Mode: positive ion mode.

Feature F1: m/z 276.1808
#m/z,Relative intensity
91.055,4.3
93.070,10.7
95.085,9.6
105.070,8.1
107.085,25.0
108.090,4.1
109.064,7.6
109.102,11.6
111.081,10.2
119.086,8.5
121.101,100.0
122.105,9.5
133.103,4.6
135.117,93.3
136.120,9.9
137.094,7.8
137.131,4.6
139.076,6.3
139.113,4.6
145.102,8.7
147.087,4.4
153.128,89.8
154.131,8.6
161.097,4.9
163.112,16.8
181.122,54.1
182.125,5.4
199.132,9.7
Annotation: Ion C13H26NO5+, likely [M+NH4]+ of C13H22O5; structure open. Retention 4.5 min.
Peaks: m/z 199.132 C11H19O3+ (C2H7NO2 lost) | m/z 181.122 C11H17O2+ (C2H9NO3 lost) | m/z 163.112 C11H15O+ | m/z 119.086 C9H11+ | m/z 111.081 C7H11O+ | m/z 109.102 C8H13+ | m/z 109.064 C7H9O+ | m/z 107.085 C8H11+ | m/z 105.070 C8H9+ | m/z 95.085 C7H11+ | m/z 93.070 C7H9+ | m/z 91.055 C7H7+

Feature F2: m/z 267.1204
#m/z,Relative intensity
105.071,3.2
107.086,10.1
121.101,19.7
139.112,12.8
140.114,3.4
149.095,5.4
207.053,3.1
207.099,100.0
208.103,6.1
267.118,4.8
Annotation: Ion C12H20NaO5+, likely [M+Na]+ of C12H20O5; structure open. Retention 4.0 min.
Peaks: m/z 267.118 C12H20NaO5+ precursor | m/z 207.099 C10H16NaO3+ (C2H4O2 lost) | m/z 139.112 C9H15O+ | m/z 107.086 C8H11+

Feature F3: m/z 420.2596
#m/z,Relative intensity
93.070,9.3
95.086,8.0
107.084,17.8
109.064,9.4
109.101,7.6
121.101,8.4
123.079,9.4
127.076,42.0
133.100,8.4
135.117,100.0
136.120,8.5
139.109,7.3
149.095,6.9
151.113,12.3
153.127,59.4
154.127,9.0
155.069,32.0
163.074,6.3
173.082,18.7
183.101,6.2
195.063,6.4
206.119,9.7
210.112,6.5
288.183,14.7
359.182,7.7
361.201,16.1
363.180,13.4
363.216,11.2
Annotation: Ion C20H38NO8+, likely [M+NH4]+ of C20H34O8; structure open. Retention 4.7 min.
Peaks: m/z 210.112 C11H16NO3+ | m/z 183.101 C10H15O3+ | m/z 173.082 C11H11NO+• | m/z 163.074 C10H11O2+ | m/z 127.076 C7H11O2+ | m/z 109.101 C8H13+ | m/z 109.064 C7H9O+ | m/z 107.084 C8H11+ | m/z 95.086 C7H11+ | m/z 93.070 C7H9+

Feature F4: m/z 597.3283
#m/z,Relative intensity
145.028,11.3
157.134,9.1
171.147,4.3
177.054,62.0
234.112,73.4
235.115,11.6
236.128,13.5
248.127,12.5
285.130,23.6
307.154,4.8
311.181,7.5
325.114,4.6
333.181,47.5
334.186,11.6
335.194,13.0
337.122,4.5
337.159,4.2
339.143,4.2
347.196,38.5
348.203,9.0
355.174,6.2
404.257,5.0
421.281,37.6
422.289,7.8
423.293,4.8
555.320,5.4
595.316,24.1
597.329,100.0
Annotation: Ion C32H45N4O7+, likely [M+H]+ of C32H44N4O7; structure open. Retention 3.9 min.
Peaks: m/z 597.329 C32H45N4O7+ precursor | m/z 555.320 C30H43N4O6+ (C2H2O lost) | m/z 422.289 C24H40NO5+ | m/z 421.281 C22H37N4O4+ | m/z 355.174 C18H27O7+ | m/z 348.203 C16H30NO7+ | m/z 347.196 C19H27N2O4+ | m/z 333.181 C18H25N2O4+ | m/z 325.114 C13H17N4O6+ | m/z 285.130 C12H19N3O5+• | m/z 248.127 C14H18NO3+ | m/z 236.128 C13H18NO3+ | m/z 234.112 C13H16NO3+ | m/z 177.054 C10H9O3+ | m/z 157.134 C8H17N2O+ | m/z 145.028 C9H5O2+
Structure candidates for C32H44N4O7 [M+H]+, most likely first: COc1cc(C=CC(=O)NCCCNCCCCN(CCCNC(C)=O)C(=O)C=Cc2ccc(O)c(OC)c2)ccc1O (in silico), p=7% | COc1cc(C=CC(=O)NCCCNCCCCN(CCCNC(=O)C=Cc2ccc(O)c(OC)c2)C(C)=O)ccc1O (in silico), p=5% | not listed, p=88%

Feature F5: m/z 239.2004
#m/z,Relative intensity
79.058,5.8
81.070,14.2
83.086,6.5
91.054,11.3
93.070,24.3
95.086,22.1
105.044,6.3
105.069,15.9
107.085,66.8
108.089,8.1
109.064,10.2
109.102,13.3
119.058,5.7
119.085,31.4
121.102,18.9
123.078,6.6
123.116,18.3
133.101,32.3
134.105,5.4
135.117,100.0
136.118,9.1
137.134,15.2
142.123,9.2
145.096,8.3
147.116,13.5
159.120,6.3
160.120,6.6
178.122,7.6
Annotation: Composition C15H27O2+; not identified further. Retention 4.8 min.
Peaks: m/z 119.085 C9H11+ | m/z 109.102 C8H13+ | m/z 109.064 C7H9O+ | m/z 107.085 C8H11+ | m/z 105.069 C8H9+ | m/z 95.086 C7H11+ | m/z 93.070 C7H9+ | m/z 91.054 C7H7+ | m/z 83.086 C6H11+ | m/z 81.070 C6H9+

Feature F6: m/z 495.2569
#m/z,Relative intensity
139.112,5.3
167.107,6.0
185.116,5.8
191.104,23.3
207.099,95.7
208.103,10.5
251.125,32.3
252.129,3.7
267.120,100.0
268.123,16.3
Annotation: Ion C24H40NaO9+, likely [M+Na]+ of C24H40O9; structure open. Retention 4.2 min.
Peaks: m/z 267.120 C12H20NaO5+ | m/z 251.125 C12H20NaO4+ | m/z 207.099 C10H16NaO3+ | m/z 191.104 C10H16NaO2+ | m/z 185.116 C10H17O3+ | m/z 167.107 C10H15O2+ | m/z 139.112 C9H15O+

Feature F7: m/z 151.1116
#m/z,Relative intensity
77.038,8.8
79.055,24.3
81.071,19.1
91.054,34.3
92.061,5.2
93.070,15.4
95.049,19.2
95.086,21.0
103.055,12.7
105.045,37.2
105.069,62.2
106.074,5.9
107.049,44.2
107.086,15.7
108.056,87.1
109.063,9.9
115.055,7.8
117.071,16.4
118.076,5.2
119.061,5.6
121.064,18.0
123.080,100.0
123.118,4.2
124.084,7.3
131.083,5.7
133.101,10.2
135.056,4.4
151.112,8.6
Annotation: Composition C10H15O+; not identified further. Retention 3.6 min.
Peaks: m/z 121.064 C8H9O+ (C2H6 lost) | m/z 108.056 C7H8O+• | m/z 107.086 C8H11+ (C2H4O lost) | m/z 107.049 C7H7O+ (C3H8 lost) | m/z 105.069 C8H9+ (C2H6O lost) | m/z 103.055 C8H7+ (C2H8O lost) | m/z 95.086 C7H11+ (C3H4O lost) | m/z 95.049 C6H7O+ (C4H8 lost) | m/z 93.070 C7H9+ (C3H6O lost) | m/z 91.054 C7H7+ (C3H8O lost) | m/z 79.055 C6H7+ (C4H8O lost) | m/z 77.038 C6H5+ (C4H10O lost)

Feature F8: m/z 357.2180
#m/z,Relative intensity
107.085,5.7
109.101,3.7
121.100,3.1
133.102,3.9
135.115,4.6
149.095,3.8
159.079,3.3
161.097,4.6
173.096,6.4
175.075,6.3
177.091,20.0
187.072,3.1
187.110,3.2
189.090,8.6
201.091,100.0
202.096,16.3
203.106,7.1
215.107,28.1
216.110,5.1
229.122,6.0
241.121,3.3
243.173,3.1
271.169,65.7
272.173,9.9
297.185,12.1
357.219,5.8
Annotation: Unknown. Retention 4.9 min.

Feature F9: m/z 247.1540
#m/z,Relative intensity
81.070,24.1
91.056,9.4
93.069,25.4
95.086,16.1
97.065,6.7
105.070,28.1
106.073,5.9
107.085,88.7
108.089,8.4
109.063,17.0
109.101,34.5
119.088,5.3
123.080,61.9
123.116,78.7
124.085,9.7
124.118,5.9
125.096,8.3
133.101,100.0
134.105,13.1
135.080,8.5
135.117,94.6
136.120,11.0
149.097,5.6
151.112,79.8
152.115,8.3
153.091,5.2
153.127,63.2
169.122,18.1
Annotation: Ion C12H23O5+, likely [M+H]+ of C12H22O5; structure open. Retention 3.6 min.
Peaks: m/z 169.122 C10H17O2+ (C2H6O3 lost) | m/z 153.091 C9H13O2+ (C3H10O3 lost) | m/z 135.080 C9H11O+ | m/z 125.096 C8H13O+ | m/z 109.101 C8H13+ | m/z 107.085 C8H11+ | m/z 105.070 C8H9+ | m/z 97.065 C6H9O+ | m/z 95.086 C7H11+ | m/z 93.069 C7H9+ | m/z 81.070 C6H9+

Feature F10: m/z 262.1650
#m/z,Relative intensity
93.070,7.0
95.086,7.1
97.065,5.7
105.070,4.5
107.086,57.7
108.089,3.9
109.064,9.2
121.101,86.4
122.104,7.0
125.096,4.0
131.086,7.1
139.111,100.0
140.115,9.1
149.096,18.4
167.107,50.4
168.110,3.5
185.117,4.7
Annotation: Ion C12H24NO5+, likely [M+NH4]+ of C12H20O5; structure open. Retention 4.0 min.
Peaks: m/z 185.117 C10H17O3+ (C2H7NO2 lost) | m/z 167.107 C10H15O2+ (C2H9NO3 lost) | m/z 139.111 C9H15O+ | m/z 131.086 C10H11+ | m/z 125.096 C8H13O+ | m/z 109.064 C7H9O+ | m/z 107.086 C8H11+ | m/z 105.070 C8H9+ | m/z 97.065 C6H9O+ | m/z 95.086 C7H11+ | m/z 93.070 C7H9+

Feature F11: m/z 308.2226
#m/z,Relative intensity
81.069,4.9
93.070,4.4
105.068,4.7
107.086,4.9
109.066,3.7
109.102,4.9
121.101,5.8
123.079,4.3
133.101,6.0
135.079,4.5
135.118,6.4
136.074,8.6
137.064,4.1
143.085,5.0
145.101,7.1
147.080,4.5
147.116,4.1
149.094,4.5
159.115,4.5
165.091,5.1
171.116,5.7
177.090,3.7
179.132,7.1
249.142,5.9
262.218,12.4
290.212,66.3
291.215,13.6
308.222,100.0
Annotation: Ion C18H30NO3+, likely [M+H]+ of C18H29NO3; structure open. Retention 4.7 min.
Peaks: m/z 308.222 C18H30NO3+ precursor | m/z 290.212 C18H28NO2+ (H2O lost) | m/z 262.218 C17H28NO+ (CH2O2 lost) | m/z 165.091 C10H13O2+ | m/z 147.116 C11H15+ | m/z 147.080 C10H11O+ | m/z 145.101 C11H13+ | m/z 143.085 C11H11+ | m/z 135.079 C9H11O+ | m/z 109.066 C7H9O+ | m/z 107.086 C8H11+ | m/z 93.070 C7H9+ | m/z 81.069 C6H9+

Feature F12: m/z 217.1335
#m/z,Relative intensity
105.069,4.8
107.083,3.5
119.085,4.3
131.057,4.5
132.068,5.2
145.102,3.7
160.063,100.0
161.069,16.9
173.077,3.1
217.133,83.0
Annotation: Ion C13H17N2O+, likely [M+H]+ of C13H16N2O; structure open. Retention 3.9 min.
Peaks: m/z 217.133 C13H17N2O+ precursor | m/z 160.063 C9H8N2O+• | m/z 119.085 C9H11+ (C4H6N2O lost) | m/z 105.069 C8H9+

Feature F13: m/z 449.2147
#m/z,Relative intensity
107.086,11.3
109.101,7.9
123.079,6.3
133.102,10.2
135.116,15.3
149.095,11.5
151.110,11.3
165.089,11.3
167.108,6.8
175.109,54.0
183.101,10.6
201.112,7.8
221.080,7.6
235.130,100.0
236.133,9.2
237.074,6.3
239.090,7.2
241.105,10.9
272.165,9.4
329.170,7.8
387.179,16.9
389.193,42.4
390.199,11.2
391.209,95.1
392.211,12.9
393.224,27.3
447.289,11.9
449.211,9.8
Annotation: Ion C22H34NaO8+, likely [M+Na]+ of C22H34O8; structure open. Retention 5.1 min.
Peaks: m/z 449.211 C22H34NaO8+ precursor | m/z 389.193 C20H30NaO6+ (C2H4O2 lost) | m/z 329.170 C18H26NaO4+ | m/z 241.105 C10H18NaO5+ | m/z 239.090 C12H15O5+ | m/z 235.130 C12H20NaO3+ | m/z 221.080 C12H13O4+ | m/z 201.112 C10H17O4+ | m/z 183.101 C10H15O3+ | m/z 175.109 C10H16NaO+ | m/z 165.089 C8H14NaO2+ | m/z 109.101 C8H13+ | m/z 107.086 C8H11+

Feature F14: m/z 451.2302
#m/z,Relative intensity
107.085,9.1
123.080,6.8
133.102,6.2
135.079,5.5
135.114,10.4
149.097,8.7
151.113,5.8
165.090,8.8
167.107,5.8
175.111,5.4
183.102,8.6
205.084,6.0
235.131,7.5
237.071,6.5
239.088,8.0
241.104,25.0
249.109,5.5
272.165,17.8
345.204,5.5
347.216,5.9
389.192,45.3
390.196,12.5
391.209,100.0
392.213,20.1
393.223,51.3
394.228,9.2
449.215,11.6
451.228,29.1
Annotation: Ion C22H36NaO8+, likely [M+Na]+ of C22H36O8; structure open. Retention 5.1 min.
Peaks: m/z 451.228 C22H36NaO8+ precursor | m/z 393.223 C20H34NaO6+ (C2H2O2 lost) | m/z 391.209 C20H32NaO6+ (C2H4O2 lost) | m/z 389.192 C20H30NaO6+ (C2H6O2 lost) | m/z 249.109 C12H18NaO4+ | m/z 241.104 C10H18NaO5+ | m/z 239.088 C10H16NaO5+ | m/z 235.131 C12H20NaO3+ | m/z 205.084 C10H14NaO3+ | m/z 183.102 C10H15O3+ | m/z 175.111 C12H15O+ | m/z 167.107 C10H15O2+ | m/z 165.090 C10H13O2+ | m/z 107.085 C8H11+

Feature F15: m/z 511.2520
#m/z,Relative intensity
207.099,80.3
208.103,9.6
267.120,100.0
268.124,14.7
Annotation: Composition C24H40NaO10+; not identified further. Retention 4.0 min.
Peaks: m/z 267.120 C12H20NaO5+ | m/z 207.099 C10H16NaO3+

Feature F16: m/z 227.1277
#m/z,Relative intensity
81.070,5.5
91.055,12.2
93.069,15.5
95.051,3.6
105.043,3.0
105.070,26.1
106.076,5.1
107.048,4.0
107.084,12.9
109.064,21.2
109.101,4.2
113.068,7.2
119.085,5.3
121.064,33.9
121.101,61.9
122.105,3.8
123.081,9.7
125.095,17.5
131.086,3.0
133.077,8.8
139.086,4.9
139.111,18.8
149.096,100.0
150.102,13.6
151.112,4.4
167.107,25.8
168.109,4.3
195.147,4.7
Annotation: Ion C12H19O4+, likely [M+H]+ of C12H18O4; structure open. Retention 3.9 min.
Peaks: m/z 167.107 C10H15O2+ (C2H4O2 lost) | m/z 139.111 C9H15O+ (C3H4O3 lost) | m/z 125.095 C8H13O+ | m/z 121.064 C8H9O+ | m/z 119.085 C9H11+ | m/z 109.101 C8H13+ | m/z 107.048 C7H7O+ | m/z 105.070 C8H9+ | m/z 93.069 C7H9+ | m/z 91.055 C7H7+ | m/z 81.070 C6H9+

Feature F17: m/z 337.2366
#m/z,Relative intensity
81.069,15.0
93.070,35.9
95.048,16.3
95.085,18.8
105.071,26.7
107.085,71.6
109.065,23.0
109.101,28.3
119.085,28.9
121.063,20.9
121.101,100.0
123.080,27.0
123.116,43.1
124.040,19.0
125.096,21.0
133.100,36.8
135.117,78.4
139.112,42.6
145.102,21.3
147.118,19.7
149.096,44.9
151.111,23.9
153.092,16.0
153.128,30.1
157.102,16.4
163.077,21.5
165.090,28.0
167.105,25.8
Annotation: Ion C20H33O4+, likely [M+H]+ of C20H32O4; structure open. Retention 5.1 min.
Peaks: m/z 165.090 C10H13O2+ | m/z 157.102 C12H13+ | m/z 153.092 C9H13O2+ | m/z 145.102 C11H13+ | m/z 139.112 C9H15O+ | m/z 125.096 C8H13O+ | m/z 119.085 C9H11+ | m/z 109.101 C8H13+ | m/z 109.065 C7H9O+ | m/z 107.085 C8H11+ | m/z 105.071 C8H9+ | m/z 95.085 C7H11+ | m/z 95.048 C6H7O+ | m/z 93.070 C7H9+ | m/z 81.069 C6H9+

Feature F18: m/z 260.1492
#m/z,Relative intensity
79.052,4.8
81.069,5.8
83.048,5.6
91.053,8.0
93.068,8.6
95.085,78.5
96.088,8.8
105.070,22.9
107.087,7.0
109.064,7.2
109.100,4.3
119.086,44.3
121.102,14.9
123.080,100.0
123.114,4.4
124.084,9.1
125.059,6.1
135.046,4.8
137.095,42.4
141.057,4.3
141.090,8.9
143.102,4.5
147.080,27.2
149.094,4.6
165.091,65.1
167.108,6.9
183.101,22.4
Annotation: Ion C12H22NO5+, likely [M+NH4]+ of C12H18O5; structure open. Retention 3.8 min.
Peaks: m/z 183.101 C10H15O3+ (C2H7NO2 lost) | m/z 165.091 C10H13O2+ (C2H9NO3 lost) | m/z 147.080 C10H11O+ | m/z 141.090 C8H13O2+ | m/z 137.095 C9H13O+ | m/z 125.059 C7H9O2+ | m/z 119.086 C9H11+ | m/z 105.070 C8H9+ | m/z 95.085 C7H11+ | m/z 91.053 C7H7+ | m/z 81.069 C6H9+

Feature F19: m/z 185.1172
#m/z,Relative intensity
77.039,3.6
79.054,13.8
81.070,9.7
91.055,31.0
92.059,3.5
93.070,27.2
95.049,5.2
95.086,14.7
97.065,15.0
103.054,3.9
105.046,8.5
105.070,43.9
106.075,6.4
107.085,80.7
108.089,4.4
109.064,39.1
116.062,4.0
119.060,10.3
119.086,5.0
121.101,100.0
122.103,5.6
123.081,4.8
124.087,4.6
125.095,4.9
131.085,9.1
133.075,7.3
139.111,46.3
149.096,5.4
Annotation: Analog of Loliolide (CC1(C)CC(O)CC2(C)OC(=O)C=C12); mass difference -12.0000, -C. That gives C10H16O3 ([M+H]+). The scaffold is a hypothesis. Retention 4.0 min.
Peaks: m/z 139.111 C9H15O+ (CH2O2 lost) | m/z 131.085 C10H11+ (3 H2O lost) | m/z 125.095 C8H13O+ (C2H4O2 lost) | m/z 119.086 C9H11+ (CH6O3 lost) | m/z 109.064 C7H9O+ (C3H8O2 lost) | m/z 107.085 C8H11+ (C2H6O3 lost) | m/z 105.070 C8H9+ (C2H8O3 lost) | m/z 103.054 C8H7+ (C2H10O3 lost) | m/z 97.065 C6H9O+ (C4H8O2 lost) | m/z 95.086 C7H11+ (C3H6O3 lost) | m/z 95.049 C6H7O+ (C4H10O2 lost) | m/z 93.070 C7H9+ (C3H8O3 lost) | m/z 91.055 C7H7+ (C3H10O3 lost) | m/z 81.070 C6H9+ | m/z 79.054 C6H7+ | m/z 77.039 C6H5+

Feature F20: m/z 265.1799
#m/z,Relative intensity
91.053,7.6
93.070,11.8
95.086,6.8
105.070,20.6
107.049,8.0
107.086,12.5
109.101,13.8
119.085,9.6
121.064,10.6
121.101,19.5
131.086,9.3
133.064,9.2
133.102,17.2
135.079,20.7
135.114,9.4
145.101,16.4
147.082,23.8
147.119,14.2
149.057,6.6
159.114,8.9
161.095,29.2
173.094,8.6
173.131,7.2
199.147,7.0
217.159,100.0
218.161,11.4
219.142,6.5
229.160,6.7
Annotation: Composition C16H25O3+; not identified further. Retention 5.2 min.
Peaks: m/z 217.159 C15H21O+ (CH4O2 lost) | m/z 199.147 C15H19+ (CH6O3 lost) | m/z 173.131 C13H17+ (C3H8O3 lost) | m/z 161.095 C11H13O+ | m/z 145.101 C11H13+ | m/z 133.064 C9H9O+ | m/z 121.064 C8H9O+ | m/z 119.085 C9H11+ | m/z 109.101 C8H13+ | m/z 107.086 C8H11+ | m/z 107.049 C7H7O+ | m/z 105.070 C8H9+ | m/z 95.086 C7H11+ | m/z 93.070 C7H9+ | m/z 91.053 C7H7+
Structure candidates for C16H24O3 [M+H]+, most likely first: Quadrangolin A, C=C(C(=O)OC)C1CCC2(C)CCCC(=C)C2C1O, p=4% | C=CC1OCC2(COC(C)=O)C(C)C=C(C)C1C2C, p=4% | CC12CCC(O)C(C)(CO)C1CCC1CC(=O)C=C12, p=3% | not listed, p=89%

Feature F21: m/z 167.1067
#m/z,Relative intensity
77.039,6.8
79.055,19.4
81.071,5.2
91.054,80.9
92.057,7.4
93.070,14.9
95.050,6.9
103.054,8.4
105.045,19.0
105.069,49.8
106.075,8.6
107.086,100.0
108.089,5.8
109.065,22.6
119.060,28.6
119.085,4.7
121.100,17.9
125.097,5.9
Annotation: Composition C10H15O2+; not identified further. Retention 4.0 min.
Peaks: m/z 125.097 C8H13O+ (C2H2O lost) | m/z 119.085 C9H11+ (CH4O2 lost) | m/z 109.065 C7H9O+ (C3H6O lost) | m/z 107.086 C8H11+ (C2H4O2 lost) | m/z 105.069 C8H9+ (C2H6O2 lost) | m/z 103.054 C8H7+ (C2H8O2 lost) | m/z 95.050 C6H7O+ (C4H8O lost) | m/z 93.070 C7H9+ (C3H6O2 lost) | m/z 91.054 C7H7+ (C3H8O2 lost) | m/z 79.055 C6H7+ (C4H8O2 lost) | m/z 77.039 C6H5+ (C4H10O2 lost)

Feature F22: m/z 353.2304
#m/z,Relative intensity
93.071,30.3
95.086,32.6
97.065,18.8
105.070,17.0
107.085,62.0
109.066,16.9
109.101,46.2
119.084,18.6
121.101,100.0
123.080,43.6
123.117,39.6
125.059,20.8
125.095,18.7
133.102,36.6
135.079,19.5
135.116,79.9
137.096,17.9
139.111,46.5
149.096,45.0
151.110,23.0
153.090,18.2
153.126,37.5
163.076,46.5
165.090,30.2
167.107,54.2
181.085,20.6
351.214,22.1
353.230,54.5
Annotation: Tentative composition C20H33O5+. Retention 5.2 min.
Peaks: m/z 353.230 C20H33O5+ precursor | m/z 167.107 C10H15O2+ | m/z 165.090 C10H13O2+ | m/z 163.076 C10H11O2+ | m/z 153.090 C9H13O2+ | m/z 139.111 C9H15O+ | m/z 137.096 C9H13O+ | m/z 135.079 C9H11O+ | m/z 125.095 C8H13O+ | m/z 125.059 C7H9O2+ | m/z 119.084 C9H11+ | m/z 109.101 C8H13+ | m/z 107.085 C8H11+ | m/z 105.070 C8H9+ | m/z 97.065 C6H9O+ | m/z 95.086 C7H11+

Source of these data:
Source given for the study: food metagenome
Instrument: maXis
Study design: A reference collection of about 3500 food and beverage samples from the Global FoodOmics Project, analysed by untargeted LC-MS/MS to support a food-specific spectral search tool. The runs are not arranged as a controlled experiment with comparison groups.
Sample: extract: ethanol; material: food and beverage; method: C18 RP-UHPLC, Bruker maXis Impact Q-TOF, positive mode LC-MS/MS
Data set: Global Foodomics dataset 3500
